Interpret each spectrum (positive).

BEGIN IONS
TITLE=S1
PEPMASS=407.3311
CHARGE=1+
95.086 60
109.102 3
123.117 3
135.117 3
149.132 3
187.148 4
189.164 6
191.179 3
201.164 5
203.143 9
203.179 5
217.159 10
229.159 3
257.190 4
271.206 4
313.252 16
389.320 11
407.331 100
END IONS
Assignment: Ion formula C29H43O+; adduct and structure open. Retention 6.5 min.
Assigned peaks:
  407.331 C29H43O+ (precursor)
  389.320 C29H41+ (H2O lost)
  313.252 C22H33O+ (C7H10 lost)
  271.206 C19H27O+ (C10H16 lost)
  257.190 C18H25O+ (C11H18 lost)
  229.159 C16H21O+ (C13H22 lost)
  217.159 C15H21O+ (C14H22 lost)
  203.179 C15H23+
  203.143 C14H19O+
  201.164 C15H21+
  191.179 C14H23+
  189.164 C14H21+
  187.148 C14H19+
  149.132 C11H17+
  135.117 C10H15+
  123.117 C9H15+
  109.102 C8H13+
  95.086 C7H11+

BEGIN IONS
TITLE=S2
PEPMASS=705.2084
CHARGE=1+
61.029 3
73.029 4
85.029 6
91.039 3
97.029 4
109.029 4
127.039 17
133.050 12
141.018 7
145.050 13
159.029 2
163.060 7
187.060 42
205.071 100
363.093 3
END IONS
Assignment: Ion formula C26H41O22+; adduct and structure open. Class: Organooxygen compounds. Retention 6.5 min.
Assigned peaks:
  205.071 C8H13O6+
  187.060 C8H11O5+
  163.060 C6H11O5+
  145.050 C6H9O4+
  141.018 C6H5O4+
  133.050 C5H9O4+
  127.039 C6H7O3+
  109.029 C6H5O2+
  85.029 C4H5O2+

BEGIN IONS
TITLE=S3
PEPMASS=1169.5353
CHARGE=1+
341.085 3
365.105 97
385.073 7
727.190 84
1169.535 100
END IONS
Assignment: Likely formula C55H86O25 ([M+Na]+, ion C55H86NaO25+). Retention 6.5 min.
Possible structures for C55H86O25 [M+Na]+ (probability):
  Camellioside B, CC(=O)OC1C(CO)OC(OC2C(OC3CCC4(C)C(CCC5(C)C4CC=C4C6CC(C)(C)CCC6(O)C(=O)CC45C)C3(C)C)OC(C(=O)O)C(O)C2OC2OC(CO)C(O)C(O)C2OC2OC(CO)C(O)C(O)C2O)C(O)C1O, p=45%
  Camellidin I, CC(=O)OC12CC(C)(C)CCC1C(=O)CC1(C)C2=CCC2C3(C)CCC(OC4OC(C(=O)O)C(OC5OC(CO)C(O)C(O)C5OC5OC(CO)C(O)C(O)C5O)C(O)C4OC4OC(CO)C(O)C(O)C4O)C(C)(C)C3CCC21C, p=9%
  CC(=O)OC12CC(C)(C)CCC1C(=O)CC1(C)C2=CCC2C3(C)CCC(OC4OC(C(=O)O)C(O)C(OC5OC(CO)C(O)C(O)C5OC5OC(CO)C(O)C(O)C5O)C4OC4OC(CO)C(O)C(O)C4O)C(C)(C)C3CCC21C, p=5%
  CC(=O)OC12CC(C)(C)CCC1C(=O)CC1(C)C2=CCC2C3(C)CCC(OC4OC(C(=O)O)C(OC5OC(CO)C(OC6OC(CO)C(O)C(O)C6O)C(O)C5O)C(O)C4OC4OC(CO)C(O)C(O)C4O)C(C)(C)C3CCC21C, p=3%
  other, p=38%
Assigned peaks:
  1169.535 C55H86NaO25+ (precursor)
  727.190 C26H40NaO22+
  365.105 C12H22NaO11+

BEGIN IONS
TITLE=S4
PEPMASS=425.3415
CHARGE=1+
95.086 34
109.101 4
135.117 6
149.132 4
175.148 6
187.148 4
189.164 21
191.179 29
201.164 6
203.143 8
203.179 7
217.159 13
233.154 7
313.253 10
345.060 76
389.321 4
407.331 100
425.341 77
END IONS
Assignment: Ion formula C29H45O2+; adduct and structure open. Retention 6.5 min.
Assigned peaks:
  425.341 C29H45O2+ (precursor)
  407.331 C29H43O+ (H2O lost)
  389.321 C29H41+ (2 H2O lost)
  313.253 C22H33O+ (C7H12O lost)
  233.154 C15H21O2+ (C14H24 lost)
  217.159 C15H21O+
  203.179 C15H23+
  203.143 C14H19O+
  201.164 C15H21+
  191.179 C14H23+
  189.164 C14H21+
  175.148 C13H19+
  149.132 C11H17+
  135.117 C10H15+
  95.086 C7H11+

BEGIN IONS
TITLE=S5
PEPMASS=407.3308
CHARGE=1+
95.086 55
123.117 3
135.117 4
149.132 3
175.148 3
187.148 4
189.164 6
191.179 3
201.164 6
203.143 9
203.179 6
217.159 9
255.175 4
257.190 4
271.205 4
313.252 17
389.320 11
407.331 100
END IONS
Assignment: Ion formula C29H43O+; adduct and structure open. Retention 6.5 min.
Assigned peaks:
  407.331 C29H43O+ (precursor)
  389.320 C29H41+ (H2O lost)
  313.252 C22H33O+ (C7H10 lost)
  271.205 C19H27O+ (C10H16 lost)
  257.190 C18H25O+ (C11H18 lost)
  255.175 C18H23O+ (C11H20 lost)
  217.159 C15H21O+ (C14H22 lost)
  203.179 C15H23+
  203.143 C14H19O+
  201.164 C15H21+
  191.179 C14H23+
  189.164 C14H21+
  187.148 C14H19+
  175.148 C13H19+
  149.132 C11H17+
  135.117 C10H15+
  123.117 C9H15+
  95.086 C7H11+

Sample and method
Source: Neolitsea sericea
MS platform: Orbitrap Fusion
Setting: botanical garden, adult live plants
Material: leaf
Dataset: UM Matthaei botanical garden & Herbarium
